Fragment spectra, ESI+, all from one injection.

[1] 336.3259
strong (>30%): 81.0700 [C6H9+] 83.0856 [C6H11+] 95.0855 [C7H11+] 97.1012 [C7H13+] 109.1012 [C8H13+] 121.1012 [C9H13+] 123.1168 [C9H15+] 135.1167 [C10H15+] 301.2881 [C22H37+ loss of H2O + NH3] 319.2993 [C22H39O+ loss of NH3]
Annotation?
Ion C22H42NO+, likely [M+H]+ of C22H41NO; structure open. Estimated probability 0.95. tR 704 s.

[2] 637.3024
strong (>30%): 545.2546 [C34H33N4O3+ loss of C3H8O3] 605.2767 [C36H37N4O5+ loss of CH4O] 637.3018 [C37H41N4O6+ precursor]
medium (5-30%): 459.2191 [C30H27N4O+] 485.2364 535.2682 573.2492 [C35H33N4O4+ loss of C2H8O2]
Identity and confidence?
Ion C37H41N4O6+, likely [M+H]+ of C37H40N4O6; structure open. Likely class: Tetrapyrroles and derivatives. Estimated probability 0.99. tR 706 s.
Possible structures for C37H40N4O6 [M+H]+ (probability): C=Cc1c(C)c2cc3nc(c(CC(=O)OC)c4nc(cc5[nH]c(cc1[nH]2)c(C)c5CC)C(C)=C4C(=O)OC)C(=CCC(=O)OC)C3C, p=0.26; C=Cc1c(C)c2cc3nc(c(CCC(=O)OC)c4nc(cc5[nH]c(cc1[nH]2)c(C)c5CC)C(C)=C4C(=O)OC)C(CCC(=O)O)=C3C, p=0.03; something else, p=0.71

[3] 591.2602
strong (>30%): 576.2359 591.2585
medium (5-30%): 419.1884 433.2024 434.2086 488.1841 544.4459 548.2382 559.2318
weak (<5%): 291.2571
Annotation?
No annotation. tR 711 s.

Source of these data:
Source given for the study: environmental samples
MS platform: Q Exactive
Preparation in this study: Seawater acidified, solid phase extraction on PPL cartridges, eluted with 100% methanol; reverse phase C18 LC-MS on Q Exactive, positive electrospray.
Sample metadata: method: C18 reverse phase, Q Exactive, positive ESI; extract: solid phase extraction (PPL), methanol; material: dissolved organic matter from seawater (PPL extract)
Study: Lab ETNP 2017 and 2018
Keywords: DOM, marine metabolomes
